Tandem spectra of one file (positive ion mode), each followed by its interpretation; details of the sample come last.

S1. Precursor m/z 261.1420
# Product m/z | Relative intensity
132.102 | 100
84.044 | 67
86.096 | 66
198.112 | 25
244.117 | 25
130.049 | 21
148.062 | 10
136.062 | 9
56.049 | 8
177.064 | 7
C11H20N2O5, seen as [M+H]+. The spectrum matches gamma-Glutamylleucine, CC(C)CC(NC(=O)CCC(N)C(=O)O)C(=O)O (MSI level 2). A positional isomer or stereoisomer could give the same spectrum. Class: Organic acids and derivatives / Carboxylic acids and derivatives. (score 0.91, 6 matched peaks). Retention time: 203 s.
Annotated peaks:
- 56.049: C3H6N+
- 84.044: C4H6NO+
- 86.096: C5H12N+
- 130.049: C5H8NO3+
- 132.102: C6H14NO2+
- 198.112: C10H16NO3+ loss of CH5NO2
- 244.117: C11H18NO5+ loss of NH3

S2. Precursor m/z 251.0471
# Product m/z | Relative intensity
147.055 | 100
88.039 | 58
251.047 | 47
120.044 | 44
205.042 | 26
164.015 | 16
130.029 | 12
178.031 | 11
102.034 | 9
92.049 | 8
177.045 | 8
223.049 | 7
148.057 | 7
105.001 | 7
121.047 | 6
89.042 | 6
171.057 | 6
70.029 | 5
C11H11N2O3S+; most likely C11H10N2O3S as [M+H]+. No structure assigned. Retention time: 217 s.
Annotated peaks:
- 70.029: C3H4NO+
- 88.039: C3H6NO2+
- 92.049: C6H6N+
- 102.034: C7H4N+
- 120.044: C7H6NO+
- 147.055: C8H7N2O+
- 164.015: C8H6NOS+ loss of C3H5NO2
- 178.031: C9H8NOS+ loss of C2H3NO2
- 205.042: C10H9N2OS+ loss of CH2O2
- 251.047: C11H11N2O3S+ precursor
Structure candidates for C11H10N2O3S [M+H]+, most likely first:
- 26% O=C(O)C1CSC2(N1)C(=O)Nc1ccccc12
- 9% O=C(O)C1CSC2Nc3ccccc3C(=O)N21 (in silico)
- 65% other

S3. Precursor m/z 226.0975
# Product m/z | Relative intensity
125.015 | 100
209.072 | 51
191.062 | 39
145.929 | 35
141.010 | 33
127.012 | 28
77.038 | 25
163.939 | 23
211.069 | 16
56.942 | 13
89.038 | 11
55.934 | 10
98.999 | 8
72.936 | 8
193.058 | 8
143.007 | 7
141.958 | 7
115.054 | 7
The ion is C12H17ClNO+. Retention time: 232 s.
Annotated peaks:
- 77.038: C6H5+
- 89.038: C7H5+
- 98.999: C5H4Cl+
- 115.054: C9H7+
- 125.015: C7H6Cl+
- 141.010: C7H6ClO+ loss of C5H11N
- 191.062: C12H12Cl+ loss of H2O + NH3
- 209.072: C12H14ClO+ loss of NH3

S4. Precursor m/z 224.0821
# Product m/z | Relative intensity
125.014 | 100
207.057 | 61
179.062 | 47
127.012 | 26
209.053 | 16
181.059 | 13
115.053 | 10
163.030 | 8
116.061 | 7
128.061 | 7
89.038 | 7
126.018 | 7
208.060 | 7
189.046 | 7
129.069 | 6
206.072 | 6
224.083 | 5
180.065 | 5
The ion is C12H15ClNO+. Likely class: Benzene and substituted derivatives. Retention time: 240 s.
Annotated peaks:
- 89.038: C7H5+
- 115.053: C9H7+
- 125.014: C7H6Cl+ loss of C5H9NO
- 129.069: C10H9+ loss of C2H6ClNO
- 163.030: C10H8Cl+ loss of C2H7NO
- 179.062: C11H12Cl+ loss of CH3NO
- 189.046: C12H10Cl+ loss of H2O + NH3
- 206.072: C12H13ClN+ loss of H2O
- 207.057: C12H12ClO+ loss of NH3
- 224.083: C12H15ClNO+ precursor

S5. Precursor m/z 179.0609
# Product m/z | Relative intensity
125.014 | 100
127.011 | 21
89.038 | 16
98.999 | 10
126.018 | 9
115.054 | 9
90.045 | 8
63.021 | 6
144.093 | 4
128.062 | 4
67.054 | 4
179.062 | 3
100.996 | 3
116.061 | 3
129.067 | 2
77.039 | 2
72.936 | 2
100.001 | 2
The ion is C11H12Cl+. Likely class: Benzene and substituted derivatives. Possibly formed in the source. Co-elutes with S4, which gives this ion as a fragment: possibly formed in the source. Retention time: 243 s.
Annotated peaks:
- 89.038: C7H5+ loss of C4H7Cl
- 98.999: C5H4Cl+ loss of C6H8
- 115.054: C9H7+ loss of C2H5Cl
- 125.014: C7H6Cl+ loss of C4H6
- 179.062: C11H12Cl+ precursor

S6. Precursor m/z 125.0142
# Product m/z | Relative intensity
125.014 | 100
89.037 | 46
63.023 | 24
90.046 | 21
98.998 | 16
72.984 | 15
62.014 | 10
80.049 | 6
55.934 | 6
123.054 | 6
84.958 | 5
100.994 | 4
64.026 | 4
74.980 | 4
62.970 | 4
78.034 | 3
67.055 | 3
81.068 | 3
The ion is C7H6Cl+. Possibly formed in the source. Retention time: 243 s.
Annotated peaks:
- 63.023: C5H3+ loss of C2H3Cl
- 72.984: C3H2Cl+ loss of C4H4
- 89.037: C7H5+ loss of HCl
- 90.046: C7H6+•
- 125.014: C7H6Cl+ precursor

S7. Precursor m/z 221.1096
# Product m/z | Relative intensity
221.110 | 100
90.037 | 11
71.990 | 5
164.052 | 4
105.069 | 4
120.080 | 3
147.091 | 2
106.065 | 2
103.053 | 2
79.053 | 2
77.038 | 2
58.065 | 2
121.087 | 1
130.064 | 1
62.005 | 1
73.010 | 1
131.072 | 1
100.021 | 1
C12H16N2S, seen as [M+H]+. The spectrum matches Xylazine, Cc1cccc(C)c1NC1=NCCCS1 (MSI level 2). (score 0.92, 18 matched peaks). Retention time: 260 s.
Annotated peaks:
- 58.065: C3H8N+
- 62.005: CH4NS+
- 71.990: C2H2NS+
- 73.010: C3H5S+
- 79.053: C6H7+
- 90.037: C3H8NS+
- 100.021: C4H6NS+ (piece *C1=NCCCS1)
- 103.053: C8H7+
- 105.069: C8H9+ (piece *c1c(C)cccc1C)
- 106.065: C7H8N+
- 120.080: C8H10N+ (piece *Nc1c(C)cccc1C)
- 121.087: C8H11N+•
- 130.064: C9H8N+ loss of C3H9NS
- 147.091: C9H11N2+ loss of C3H6S
- 164.052: C9H10NS+ loss of C3H7N
- 221.110: C12H17N2S+ precursor

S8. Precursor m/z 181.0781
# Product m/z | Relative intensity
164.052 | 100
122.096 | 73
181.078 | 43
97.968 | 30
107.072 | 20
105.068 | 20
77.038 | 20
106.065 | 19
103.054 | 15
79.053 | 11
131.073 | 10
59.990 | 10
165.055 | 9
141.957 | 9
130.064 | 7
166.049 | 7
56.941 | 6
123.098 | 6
C9H13N2S+; most likely C9H12N2S as [M+H]+. No structure assigned. Likely class: Benzene and substituted derivatives. Retention time: 263 s.
Annotated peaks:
- 59.990: CH2NS+
- 77.038: C6H5+
- 79.053: C6H7+
- 103.054: C8H7+ loss of CH6N2S
- 105.068: C8H9+ loss of CH4N2S
- 106.065: C7H8N+ loss of C2H5NS
- 107.072: C7H9N+•
- 122.096: C8H12N+ loss of CHNS
- 130.064: C9H8N+ loss of H5NS
- 131.073: C9H9N+•
- 164.052: C9H10NS+ loss of NH3
- 181.078: C9H13N2S+ precursor

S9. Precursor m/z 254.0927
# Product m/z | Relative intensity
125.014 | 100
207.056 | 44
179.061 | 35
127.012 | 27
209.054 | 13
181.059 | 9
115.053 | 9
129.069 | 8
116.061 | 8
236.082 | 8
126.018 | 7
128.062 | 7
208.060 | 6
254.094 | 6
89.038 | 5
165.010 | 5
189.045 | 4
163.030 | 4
The ion is C13H17ClNO2+. Likely class: Benzene and substituted derivatives. Retention time: 316 s.
Annotated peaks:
- 89.038: C7H5+
- 115.053: C9H7+
- 125.014: C7H6Cl+
- 129.069: C10H9+
- 163.030: C10H8Cl+ loss of C3H9NO2
- 165.010: C9H6ClO+ loss of C4H11NO
- 179.061: C11H12Cl+ loss of C2H5NO2
- 189.045: C12H10Cl+ loss of CH7NO2
- 207.056: C12H12ClO+ loss of CH5NO
- 236.082: C13H15ClNO+ loss of H2O
- 254.094: C13H17ClNO2+ precursor

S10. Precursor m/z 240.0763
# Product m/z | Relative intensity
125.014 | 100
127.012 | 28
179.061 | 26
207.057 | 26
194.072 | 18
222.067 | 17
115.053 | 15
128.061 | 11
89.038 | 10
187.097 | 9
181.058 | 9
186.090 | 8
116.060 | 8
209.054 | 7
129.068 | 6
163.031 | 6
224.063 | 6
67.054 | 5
C12H15ClNO2+; most likely C12H14ClNO2 as [M+H]+. No structure assigned. Retention time: 318 s.
Annotated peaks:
- 67.054: C5H7+
- 89.038: C7H5+
- 115.053: C9H7+
- 125.014: C7H6Cl+
- 128.061: C10H8+•
- 129.068: C10H9+
- 179.061: C11H12Cl+ loss of CH3NO2
- 186.090: C12H12NO+ loss of H3ClO
- 194.072: C11H13ClN+ loss of CH2O2
- 222.067: C12H13ClNO+ loss of H2O
Structure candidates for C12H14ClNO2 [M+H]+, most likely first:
- 19% O=C1CCCCC1(NO)c1ccccc1Cl (in silico)
- 81% other

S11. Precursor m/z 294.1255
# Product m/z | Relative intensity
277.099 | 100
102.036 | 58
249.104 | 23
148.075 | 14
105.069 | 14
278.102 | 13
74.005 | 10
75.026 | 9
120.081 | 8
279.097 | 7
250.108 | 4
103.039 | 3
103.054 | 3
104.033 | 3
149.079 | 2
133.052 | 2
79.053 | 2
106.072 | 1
Ion formula probably C14H20N3O2S+. Retention time: 350 s.
Annotated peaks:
- 74.005: C2H4NS+
- 75.026: C3H7S+
- 102.036: C4H8NS+
- 105.069: C8H9+
- 120.081: C8H10N+
- 148.075: C9H10NO+
- 249.104: C13H17N2OS+ loss of CH3NO
- 277.099: C14H17N2O2S+ loss of NH3

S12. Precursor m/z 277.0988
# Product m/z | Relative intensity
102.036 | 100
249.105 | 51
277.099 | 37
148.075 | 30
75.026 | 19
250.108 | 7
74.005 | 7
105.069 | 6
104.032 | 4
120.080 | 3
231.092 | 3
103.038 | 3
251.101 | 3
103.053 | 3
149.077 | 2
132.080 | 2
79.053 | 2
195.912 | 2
The ion is C14H17N2O2S+. Likely class: Azolidines. Retention time: 352 s.
Annotated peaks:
- 74.005: C2H4NS+
- 75.026: C3H7S+
- 102.036: C4H8NS+
- 105.069: C8H9+
- 148.075: C9H10NO+
- 249.105: C13H17N2OS+ loss of CO
- 277.099: C14H17N2O2S+ precursor

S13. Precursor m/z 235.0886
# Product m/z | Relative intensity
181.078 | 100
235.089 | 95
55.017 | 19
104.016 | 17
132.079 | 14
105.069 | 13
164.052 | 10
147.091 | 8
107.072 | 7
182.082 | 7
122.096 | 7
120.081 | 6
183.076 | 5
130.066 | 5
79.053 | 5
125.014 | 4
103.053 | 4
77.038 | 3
C12H15N2OS+; most likely C12H14N2OS as [M+H]+. No structure assigned. Likely class: Benzene and substituted derivatives. Retention time: 357 s.
Annotated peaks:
- 55.017: C3H3O+
- 79.053: C6H7+
- 104.016: C3H6NOS+
- 105.069: C8H9+
- 120.081: C8H10N+
- 122.096: C8H12N+
- 132.079: C9H10N+
- 147.091: C9H11N2+ loss of C3H4OS
- 164.052: C9H10NS+ loss of C3H5NO
- 181.078: C9H13N2S+ loss of C3H2O
- 235.089: C12H15N2OS+ precursor
Structure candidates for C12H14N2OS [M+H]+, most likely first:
- 49% 2-(2,6-dimethylphenyl)imino-1,3-thiazinan-4-one, Cc1cccc(C)c1N=C1NC(=O)CCS1
- 13% 2-(2,4-dimethylphenyl)imino-1,3-thiazinan-4-one, Cc1ccc(N=C2NC(=O)CCS2)c(C)c1
- 38% other

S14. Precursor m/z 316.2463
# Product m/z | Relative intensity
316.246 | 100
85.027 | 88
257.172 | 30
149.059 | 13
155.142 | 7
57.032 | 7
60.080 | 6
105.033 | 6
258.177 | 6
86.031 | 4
Fragments are those of a acylcarnitine. Mass fits CAR 10:0, C17H33NO4, as [M+H]+. Retention time: 380 s.
Annotated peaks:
- 57.032: C3H5O+
- 60.080: C3H10N+
- 85.027: C4H5O2+
- 105.033: C7H5O+
- 149.059: C9H9O2+
- 155.142: C10H19O+
- 257.172: C14H25O4+ loss of C3H9N
- 316.246: C17H34NO4+ precursor

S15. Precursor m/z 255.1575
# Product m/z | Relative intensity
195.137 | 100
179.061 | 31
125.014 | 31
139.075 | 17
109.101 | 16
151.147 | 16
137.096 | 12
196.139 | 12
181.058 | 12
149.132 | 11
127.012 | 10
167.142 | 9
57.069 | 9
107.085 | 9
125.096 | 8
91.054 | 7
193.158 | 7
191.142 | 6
C14H23O4+; most likely C14H22O4 as [M+H]+. No structure assigned. Retention time: 395 s.
Annotated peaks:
- 57.069: C4H9+
- 91.054: C7H7+
- 107.085: C8H11+
- 109.101: C8H13+
- 125.096: C8H13O+
- 137.096: C9H13O+
- 139.075: C8H11O2+
- 149.132: C11H17+
- 151.147: C11H19+
- 167.142: C11H19O+ loss of C3H4O3
- 191.142: C13H19O+ loss of CH2O2 + H2O
- 193.158: C13H21O+ loss of CH2O3
- 195.137: C12H19O2+ loss of C2H4O2

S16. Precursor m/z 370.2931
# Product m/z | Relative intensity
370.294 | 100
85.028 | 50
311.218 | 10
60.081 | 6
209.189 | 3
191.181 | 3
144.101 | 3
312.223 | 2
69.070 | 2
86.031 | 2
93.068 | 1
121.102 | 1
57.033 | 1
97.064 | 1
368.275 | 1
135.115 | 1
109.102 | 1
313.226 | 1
Lipid: CAR 14:1 (C21H39NO4, [M+H]+). Double-bond position and branching are not determined. Retention time: 444 s.
Annotated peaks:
- 60.081: C3H10N+
- 85.028: C4H5O2+
- 144.101: C7H14NO2+
- 209.189: C14H25O+
- 311.218: C18H31O4+ loss of C3H9N
- 370.294: C21H40NO4+ precursor

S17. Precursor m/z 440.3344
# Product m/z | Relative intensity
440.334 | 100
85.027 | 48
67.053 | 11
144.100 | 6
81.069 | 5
The ion is C25H46NO5+. Retention time: 454 s.
Annotated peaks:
- 67.053: C5H7+
- 81.069: C6H9+
- 85.027: C4H5O2+
- 440.334: C25H46NO5+ precursor

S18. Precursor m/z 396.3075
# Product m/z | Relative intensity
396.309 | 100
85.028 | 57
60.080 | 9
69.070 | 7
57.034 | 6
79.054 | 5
The ion is C23H42NO4+. Likely class: Fatty Acyls. Retention time: 456 s.
Annotated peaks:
- 57.034: C3H5O+
- 60.080: C3H10N+
- 69.070: C5H9+
- 79.054: C6H7+
- 85.028: C4H5O2+
- 396.309: C23H42NO4+ precursor

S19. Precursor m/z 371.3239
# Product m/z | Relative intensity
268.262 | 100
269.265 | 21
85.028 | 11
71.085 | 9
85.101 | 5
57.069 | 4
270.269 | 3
The ion is C21H43N2O3+. Likely class: Carboxylic acids and derivatives. Retention time: 461 s.
Annotated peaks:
- 71.085: C5H11+
- 85.028: C4H5O2+
- 85.101: C6H13+
- 268.262: C17H34NO+

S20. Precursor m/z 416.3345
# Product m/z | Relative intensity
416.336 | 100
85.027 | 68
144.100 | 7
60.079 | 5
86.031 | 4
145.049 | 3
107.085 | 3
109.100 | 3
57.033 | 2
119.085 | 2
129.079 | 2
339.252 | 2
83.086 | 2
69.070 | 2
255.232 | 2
CAR 16:0;O, C23H45NO5, [M+H]+; acylcarnitine by its class-specific fragments. The places of the oxygens and of any double bond are not determined. Retention time: 464 s.
Annotated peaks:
- 85.027: C4H5O2+
- 107.085: C8H11+
- 145.049: C6H9O4+
- 416.336: C23H46NO5+ precursor

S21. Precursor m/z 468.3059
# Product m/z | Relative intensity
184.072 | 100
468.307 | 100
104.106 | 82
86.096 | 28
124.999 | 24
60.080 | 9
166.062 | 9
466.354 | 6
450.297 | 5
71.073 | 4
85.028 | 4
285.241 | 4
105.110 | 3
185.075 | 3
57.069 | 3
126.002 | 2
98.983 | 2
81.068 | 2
Fragments are those of a lysophosphatidylcholine. Mass fits LPC 14:0, C22H46NO7P, as [M+H]+. Branching and the place of the chain on the backbone are not determined. Retention time: 471 s.
Annotated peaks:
- 60.080: C3H10N+
- 86.096: C5H12N+
- 104.106: C5H14NO+
- 124.999: C2H6O4P+
- 166.062: C5H13NO3P+
- 184.072: C5H15NO4P+
- 450.297: C22H45NO6P+ loss of H2O
- 468.307: C22H47NO7P+ precursor

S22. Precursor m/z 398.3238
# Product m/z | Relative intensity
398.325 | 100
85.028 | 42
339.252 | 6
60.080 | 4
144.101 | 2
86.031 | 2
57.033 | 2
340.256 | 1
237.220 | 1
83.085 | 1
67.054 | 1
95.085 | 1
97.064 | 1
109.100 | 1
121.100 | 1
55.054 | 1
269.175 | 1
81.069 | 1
[M+H]+ of CAR 16:1, C23H43NO4 (rule-based lipid annotation). The chain is known only by its carbons and double bonds. Retention time: 477 s.
Annotated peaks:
- 57.033: C3H5O+
- 60.080: C3H10N+
- 85.028: C4H5O2+
- 144.101: C7H14NO2+
- 339.252: C20H35O4+ loss of C3H9N
- 398.325: C23H44NO4+ precursor

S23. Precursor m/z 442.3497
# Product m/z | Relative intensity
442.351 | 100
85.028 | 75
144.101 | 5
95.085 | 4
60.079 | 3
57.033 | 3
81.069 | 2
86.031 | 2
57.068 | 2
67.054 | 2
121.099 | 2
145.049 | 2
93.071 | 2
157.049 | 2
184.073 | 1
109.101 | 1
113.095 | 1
Lipid: CAR 18:1;O (C25H47NO5, [M+H]+). Retention time: 477 s.
Annotated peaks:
- 57.033: C3H5O+
- 85.028: C4H5O2+
- 95.085: C7H11+
- 144.101: C7H14NO2+
- 442.351: C25H48NO5+ precursor

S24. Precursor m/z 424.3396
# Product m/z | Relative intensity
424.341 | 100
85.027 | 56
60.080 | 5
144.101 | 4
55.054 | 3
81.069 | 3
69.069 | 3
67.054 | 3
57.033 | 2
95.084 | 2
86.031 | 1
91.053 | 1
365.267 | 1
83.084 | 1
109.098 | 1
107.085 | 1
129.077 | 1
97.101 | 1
The ion is C25H46NO4+. Likely class: Fatty Acyls. Retention time: 488 s.
Annotated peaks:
- 55.054: C4H7+
- 57.033: C3H5O+
- 60.080: C3H10N+
- 67.054: C5H7+
- 69.069: C5H9+
- 81.069: C6H9+
- 85.027: C4H5O2+
- 144.101: C7H14NO2+
- 424.341: C25H46NO4+ precursor

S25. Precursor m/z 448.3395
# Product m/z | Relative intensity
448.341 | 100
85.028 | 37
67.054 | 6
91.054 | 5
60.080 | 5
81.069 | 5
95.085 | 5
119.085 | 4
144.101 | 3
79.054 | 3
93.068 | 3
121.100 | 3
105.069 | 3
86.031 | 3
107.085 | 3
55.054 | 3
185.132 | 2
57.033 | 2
CAR 20:4, C27H45NO4, [M+H]+ (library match). Compound class: acylcarnitine. Retention time: 488 s.
Annotated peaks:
- 55.054: C4H7+
- 57.033: C3H5O+
- 60.080: C3H10N+
- 67.054: C5H7+
- 79.054: C6H7+
- 81.069: C6H9+
- 85.028: C4H5O2+
- 91.054: C7H7+
- 93.068: C7H9+
- 95.085: C7H11+
- 105.069: C8H9+
- 107.085: C8H11+
- 119.085: C9H11+
- 121.100: C9H13+
- 144.101: C7H14NO2+
- 448.341: C27H46NO4+ precursor

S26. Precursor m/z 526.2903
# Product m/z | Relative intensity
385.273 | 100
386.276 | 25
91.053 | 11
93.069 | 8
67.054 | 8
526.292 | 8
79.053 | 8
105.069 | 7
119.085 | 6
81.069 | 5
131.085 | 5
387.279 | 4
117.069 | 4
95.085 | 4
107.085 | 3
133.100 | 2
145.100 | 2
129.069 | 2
Level 3: LPE 22:6 | C27H44NO7P | [M+H]+. Retention time: 490 s.
Annotated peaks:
- 67.054: C5H7+
- 79.053: C6H7+
- 81.069: C6H9+
- 91.053: C7H7+
- 93.069: C7H9+
- 95.085: C7H11+
- 105.069: C8H9+
- 117.069: C9H9+
- 119.085: C9H11+
- 131.085: C10H11+
- 385.273: C25H37O3+
- 526.292: C27H45NO7P+ precursor

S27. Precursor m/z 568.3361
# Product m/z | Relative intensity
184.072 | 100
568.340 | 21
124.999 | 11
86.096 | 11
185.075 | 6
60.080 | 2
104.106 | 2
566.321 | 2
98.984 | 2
Lipid LPC 22:6 (C30H50NO7P, [M+H]+), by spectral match. (lysophosphatidylcholine). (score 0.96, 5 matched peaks). Retention time: 492 s.
Annotated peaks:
- 86.096: C5H12N+
- 98.984: H4O4P+
- 104.106: C5H14NO+
- 124.999: C2H6O4P+
- 184.072: C5H15NO4P+
- 568.340: C30H51NO7P+ precursor

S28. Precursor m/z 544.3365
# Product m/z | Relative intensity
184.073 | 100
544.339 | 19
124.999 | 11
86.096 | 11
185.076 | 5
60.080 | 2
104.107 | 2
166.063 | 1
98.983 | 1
Fragments are those of a lysophosphatidylcholine. Mass fits LPC 20:4, C28H50NO7P, as [M+H]+. The chain is known only by its carbons and double bonds. Retention time: 493 s.
Annotated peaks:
- 86.096: C5H12N+
- 124.999: C2H6O4P+
- 184.073: C5H15NO4P+
- 544.339: C28H51NO7P+ precursor

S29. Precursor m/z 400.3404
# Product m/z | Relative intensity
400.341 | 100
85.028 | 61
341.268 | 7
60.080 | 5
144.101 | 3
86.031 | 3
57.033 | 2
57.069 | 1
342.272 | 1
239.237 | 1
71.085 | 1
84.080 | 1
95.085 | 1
The ion is C23H46NO4+. Likely class: Fatty Acyls. Retention time: 500 s.
Annotated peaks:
- 60.080: C3H10N+
- 85.028: C4H5O2+
- 144.101: C7H14NO2+
- 341.268: C20H37O4+ loss of C3H9N
- 400.341: C23H46NO4+ precursor

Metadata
Organism: Mus musculus
Acquired on: impact II
Method: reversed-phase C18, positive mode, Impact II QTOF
Material: lung
Data set: Analysis of dietary 13C6 isotope tracing through untargeted metabolomics - Reversephasepositive part
